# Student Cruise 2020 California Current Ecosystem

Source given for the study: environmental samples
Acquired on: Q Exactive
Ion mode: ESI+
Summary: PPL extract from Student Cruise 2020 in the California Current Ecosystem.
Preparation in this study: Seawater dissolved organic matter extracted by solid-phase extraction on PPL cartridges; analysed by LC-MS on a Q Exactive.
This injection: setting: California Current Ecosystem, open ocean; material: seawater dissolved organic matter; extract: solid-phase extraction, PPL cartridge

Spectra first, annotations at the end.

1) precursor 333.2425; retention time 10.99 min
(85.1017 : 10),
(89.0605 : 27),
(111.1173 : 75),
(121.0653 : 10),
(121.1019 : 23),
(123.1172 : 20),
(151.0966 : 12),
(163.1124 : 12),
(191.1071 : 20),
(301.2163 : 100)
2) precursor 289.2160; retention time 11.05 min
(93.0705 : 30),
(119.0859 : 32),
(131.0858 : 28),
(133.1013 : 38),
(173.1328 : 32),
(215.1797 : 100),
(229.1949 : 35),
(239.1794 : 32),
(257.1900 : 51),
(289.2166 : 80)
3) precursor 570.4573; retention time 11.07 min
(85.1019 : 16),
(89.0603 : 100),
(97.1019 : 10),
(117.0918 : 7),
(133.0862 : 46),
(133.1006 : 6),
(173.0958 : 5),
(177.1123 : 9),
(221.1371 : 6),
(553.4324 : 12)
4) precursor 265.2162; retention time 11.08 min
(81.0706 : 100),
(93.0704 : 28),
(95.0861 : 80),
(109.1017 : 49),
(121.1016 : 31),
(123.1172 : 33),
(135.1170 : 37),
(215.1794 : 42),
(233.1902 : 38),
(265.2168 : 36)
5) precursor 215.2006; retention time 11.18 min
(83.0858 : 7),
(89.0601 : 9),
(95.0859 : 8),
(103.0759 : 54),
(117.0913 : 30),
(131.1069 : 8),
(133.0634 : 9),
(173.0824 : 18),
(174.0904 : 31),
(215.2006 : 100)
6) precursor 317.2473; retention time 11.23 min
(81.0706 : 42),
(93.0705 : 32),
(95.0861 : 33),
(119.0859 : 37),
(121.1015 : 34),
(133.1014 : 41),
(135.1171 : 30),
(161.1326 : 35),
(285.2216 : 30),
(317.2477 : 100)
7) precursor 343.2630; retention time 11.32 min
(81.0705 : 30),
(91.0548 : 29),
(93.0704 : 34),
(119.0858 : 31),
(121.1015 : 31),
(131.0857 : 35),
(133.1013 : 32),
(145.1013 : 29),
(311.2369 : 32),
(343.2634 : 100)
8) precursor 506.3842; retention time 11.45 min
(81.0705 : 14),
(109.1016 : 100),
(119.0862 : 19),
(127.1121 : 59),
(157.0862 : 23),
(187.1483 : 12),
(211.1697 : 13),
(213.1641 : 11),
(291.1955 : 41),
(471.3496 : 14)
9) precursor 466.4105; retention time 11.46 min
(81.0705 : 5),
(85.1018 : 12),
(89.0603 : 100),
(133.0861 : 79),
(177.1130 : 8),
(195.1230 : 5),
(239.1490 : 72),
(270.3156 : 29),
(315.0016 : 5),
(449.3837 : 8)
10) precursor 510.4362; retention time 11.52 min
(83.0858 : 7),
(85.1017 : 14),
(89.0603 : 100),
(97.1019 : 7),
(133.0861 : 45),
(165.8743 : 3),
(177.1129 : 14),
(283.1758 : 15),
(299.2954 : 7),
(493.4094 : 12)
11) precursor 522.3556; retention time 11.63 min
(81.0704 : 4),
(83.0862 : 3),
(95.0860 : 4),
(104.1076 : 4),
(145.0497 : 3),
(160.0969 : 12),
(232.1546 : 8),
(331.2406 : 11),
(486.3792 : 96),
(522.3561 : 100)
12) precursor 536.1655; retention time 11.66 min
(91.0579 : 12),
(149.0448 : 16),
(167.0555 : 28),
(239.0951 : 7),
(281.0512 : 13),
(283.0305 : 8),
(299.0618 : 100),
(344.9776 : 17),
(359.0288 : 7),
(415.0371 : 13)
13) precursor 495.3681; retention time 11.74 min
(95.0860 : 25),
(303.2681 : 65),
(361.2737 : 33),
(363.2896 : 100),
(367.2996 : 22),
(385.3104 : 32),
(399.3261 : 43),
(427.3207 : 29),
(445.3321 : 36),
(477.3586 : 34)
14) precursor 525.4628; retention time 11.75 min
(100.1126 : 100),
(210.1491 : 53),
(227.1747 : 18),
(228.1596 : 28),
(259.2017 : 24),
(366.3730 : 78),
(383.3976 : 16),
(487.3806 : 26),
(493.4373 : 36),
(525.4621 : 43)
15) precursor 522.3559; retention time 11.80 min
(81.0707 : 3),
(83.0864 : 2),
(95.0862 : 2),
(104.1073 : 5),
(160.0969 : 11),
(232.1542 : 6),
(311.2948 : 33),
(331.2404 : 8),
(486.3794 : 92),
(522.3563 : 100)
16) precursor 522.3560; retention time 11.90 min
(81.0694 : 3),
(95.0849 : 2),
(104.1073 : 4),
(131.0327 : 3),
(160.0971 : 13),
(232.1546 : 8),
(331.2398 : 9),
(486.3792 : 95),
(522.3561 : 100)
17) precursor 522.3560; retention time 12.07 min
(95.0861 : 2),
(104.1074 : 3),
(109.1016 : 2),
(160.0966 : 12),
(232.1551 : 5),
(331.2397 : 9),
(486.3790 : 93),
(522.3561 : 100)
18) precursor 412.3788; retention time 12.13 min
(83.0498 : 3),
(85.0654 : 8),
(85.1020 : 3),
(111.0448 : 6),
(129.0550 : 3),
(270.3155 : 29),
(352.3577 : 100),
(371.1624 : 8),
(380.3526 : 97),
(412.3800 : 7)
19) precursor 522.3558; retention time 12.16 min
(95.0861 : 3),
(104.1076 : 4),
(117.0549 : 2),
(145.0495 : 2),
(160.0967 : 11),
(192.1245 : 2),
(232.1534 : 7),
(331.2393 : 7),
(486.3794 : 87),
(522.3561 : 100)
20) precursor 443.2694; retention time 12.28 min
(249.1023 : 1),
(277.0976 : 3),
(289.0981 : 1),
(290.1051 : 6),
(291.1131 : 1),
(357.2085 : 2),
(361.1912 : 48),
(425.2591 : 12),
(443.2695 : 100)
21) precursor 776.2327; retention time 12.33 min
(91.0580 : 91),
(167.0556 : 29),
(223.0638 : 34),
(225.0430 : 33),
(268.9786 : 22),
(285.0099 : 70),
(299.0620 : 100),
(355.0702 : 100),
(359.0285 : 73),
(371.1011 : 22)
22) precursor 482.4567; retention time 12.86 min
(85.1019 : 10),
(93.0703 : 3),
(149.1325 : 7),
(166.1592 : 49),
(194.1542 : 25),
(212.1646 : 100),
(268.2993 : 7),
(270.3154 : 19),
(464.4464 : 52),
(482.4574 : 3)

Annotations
1 (333.2425): Ion formula C21H33O3+; adduct and structure open.
Peak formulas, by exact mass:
m/z 85.1017 C6H13+
m/z 111.1173 C8H15+
m/z 121.0653 C8H9O+
m/z 121.1019 C9H13+
m/z 123.1172 C9H15+
m/z 163.1124 C11H15O+ (C10H18O2 lost)
m/z 191.1071 C12H15O2+ (C9H18O lost)
m/z 301.2163 C20H29O2+ (CH4O lost)
2 (289.2160): Ion formula C19H29O2+; adduct and structure open. Estimated probability 1.00.
Peak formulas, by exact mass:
m/z 93.0705 C7H9+ (C12H20O2 lost)
m/z 119.0859 C9H11+ (C10H18O2 lost)
m/z 131.0858 C10H11+ (C9H18O2 lost)
m/z 173.1328 C13H17+ (C6H12O2 lost)
m/z 215.1797 C16H23+ (C3H6O2 lost)
m/z 239.1794 C18H23+ (CH6O2 lost)
m/z 257.1900 C18H25O+ (CH4O lost)
m/z 289.2166 precursor
3 (570.4573): Likely formula C29H60O9 ([M+NH4]+, ion C29H64NO9+). Likely class: Organooxygen compounds.
Ranked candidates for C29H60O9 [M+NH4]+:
CCCCCCCCCCCCCOCCOCCOCCOCCOCCOCCOCCOCCO: 0.30
CC(C)CCCCCCCCCCOCCOCCOCCOCCOCCOCCOCCOCCO: 0.07
something else: 0.63
Peak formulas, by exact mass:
m/z 85.1019 C6H13+
m/z 89.0603 C4H9O2+
m/z 97.1019 C7H13+
m/z 117.0918 C6H13O2+
m/z 173.0958 C12H13O+
m/z 177.1123 C8H17O4+
m/z 553.4324 C29H61O9+ (NH3 lost)
4 (265.2162): Ion formula C17H29O2+; adduct and structure open. Likely class: Fatty Acyls.
Peak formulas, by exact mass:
m/z 81.0706 C6H9+ (C11H20O2 lost)
m/z 93.0704 C7H9+ (C10H20O2 lost)
m/z 95.0861 C7H11+ (C10H18O2 lost)
m/z 109.1017 C8H13+ (C9H16O2 lost)
m/z 121.1016 C9H13+ (C8H16O2 lost)
m/z 123.1172 C9H15+ (C8H14O2 lost)
m/z 135.1170 C10H15+ (C7H14O2 lost)
m/z 215.1794 C16H23+ (CH6O2 lost)
m/z 233.1902 C16H25O+ (CH4O lost)
m/z 265.2168 precursor
5 (215.2006): Likely formula C13H26O2 ([M+H]+, ion C13H27O2+).
Peak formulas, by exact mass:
m/z 83.0858 C6H11+ (C7H16O2 lost)
m/z 95.0859 C7H11+ (C6H16O2 lost)
m/z 103.0759 C5H11O2+ (C8H16 lost)
m/z 117.0913 C6H13O2+ (C7H14 lost)
m/z 131.1069 C7H15O2+ (C6H12 lost)
m/z 215.2006 precursor
6 (317.2473): Ion formula C21H33O2+; adduct and structure open. Estimated probability 1.00.
Peak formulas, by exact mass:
m/z 81.0706 C6H9+
m/z 93.0705 C7H9+
m/z 95.0861 C7H11+
m/z 119.0859 C9H11+ (C12H22O2 lost)
m/z 121.1015 C9H13+ (C12H20O2 lost)
m/z 135.1171 C10H15+ (C11H18O2 lost)
m/z 161.1326 C12H17+ (C9H16O2 lost)
m/z 285.2216 C20H29O+ (CH4O lost)
m/z 317.2477 precursor
7 (343.2630): Ion formula C23H35O2+; adduct and structure open. Likely class: Fatty Acyls. Estimated probability 1.00.
Peak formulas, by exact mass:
m/z 81.0705 C6H9+
m/z 91.0548 C7H7+
m/z 93.0704 C7H9+
m/z 119.0858 C9H11+
m/z 121.1015 C9H13+
m/z 131.0857 C10H11+
m/z 343.2634 precursor
8 (506.3842): Likely formula C30H48O5 ([M+NH4]+, ion C30H52NO5+).
Peak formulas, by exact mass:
m/z 81.0705 C6H9+
m/z 109.1016 C8H13+
m/z 119.0862 C9H11+
m/z 127.1121 C8H15O+
m/z 157.0862 C8H13O3+
m/z 187.1483 C14H19+
m/z 211.1697 C13H23O2+
m/z 213.1641 C16H21+
m/z 471.3496 C30H47O4+ (H2O + NH3 lost)
9 (466.4105): Ion formula C25H56NO6+; adduct and structure open. Likely class: Organooxygen compounds. Estimated probability 1.00.
Peak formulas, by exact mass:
m/z 81.0705 C6H9+
m/z 85.1018 C6H13+
m/z 195.1230 C8H19O5+
m/z 239.1490 C10H23O6+
m/z 270.3156 C18H40N+ (C7H16O6 lost)
10 (510.4362): Likely formula C27H56O7 ([M+NH4]+, ion C27H60NO7+). Likely class: Organooxygen compounds. Estimated probability 0.97.
Ranked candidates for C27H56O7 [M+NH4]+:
CCCCCCCCCCCCCCCOCCOCCOCCOCCOCCOCCO: 0.50
something else: 0.50
Peak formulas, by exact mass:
m/z 83.0858 C6H11+
m/z 85.1017 C6H13+
m/z 97.1019 C7H13+
m/z 283.1758 C12H27O7+
11 (522.3556): Not annotated.
12 (536.1655): Unknown.
13 (495.3681): Likely formula C29H50O6 ([M+H]+, ion C29H51O6+).
Peak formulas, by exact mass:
m/z 95.0860 C7H11+
m/z 363.2896 C23H39O3+ (C6H12O3 lost)
m/z 385.3104 C26H41O2+ (C3H10O4 lost)
m/z 399.3261 C27H43O2+ (C2H8O4 lost)
m/z 445.3321 C28H45O4+ (CH6O2 lost)
m/z 477.3586 C29H49O5+ (H2O lost)
14 (525.4628): Likely formula C31H60N2O4 ([M+H]+, ion C31H61N2O4+). Likely class: Fatty Acyls.
Peak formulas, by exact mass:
m/z 100.1126 C6H14N+
m/z 210.1491 C12H20NO2+
m/z 228.1596 C12H22NO3+
m/z 259.2017 C13H27N2O3+
m/z 493.4373 C30H57N2O3+ (CH4O lost)
m/z 525.4621 precursor
15 (522.3559): Unknown.
16 (522.3560): No annotation.
17 (522.3560): Not annotated.
18 (412.3788): Likely formula C25H49NO3 ([M+H]+, ion C25H50NO3+). Likely class: Fatty Acyls.
Ranked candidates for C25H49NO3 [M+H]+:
CCCCCCCCCCCCCCCCCCNC(=O)CCCCC(=O)OC (in silico): 0.07
CCCCCCCCCCCCCCCCCCNC(=O)CCCCCC(=O)O (in silico): 0.05
something else: 0.88
Peak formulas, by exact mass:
m/z 85.0654 C5H9O+
m/z 111.0448 C6H7O2+
m/z 352.3577 C23H46NO+ (C2H4O2 lost)
m/z 380.3526 C24H46NO2+ (CH4O lost)
m/z 412.3800 precursor
19 (522.3558): Unknown.
20 (443.2694): Likely formula C29H34N2O2 ([M+H]+, ion C29H35N2O2+).
Peak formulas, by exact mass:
m/z 277.0976 C17H13N2O2+ (C12H22 lost)
m/z 290.1051 C18H14N2O2+•
m/z 361.1912 C23H25N2O2+ (C6H10 lost)
m/z 425.2591 C29H33N2O+ (H2O lost)
m/z 443.2695 precursor
21 (776.2327): Unassigned.
22 (482.4567): Likely formula C30H59NO3 ([M+H]+, ion C30H60NO3+). Likely class: Fatty Acyls. Estimated probability 0.99.
Peak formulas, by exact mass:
m/z 85.1019 C6H13+
m/z 149.1325 C11H17+
m/z 166.1592 C11H20N+
m/z 194.1542 C12H20NO+
m/z 212.1646 C12H22NO2+
m/z 464.4464 C30H58NO2+ (H2O lost)
m/z 482.4574 precursor
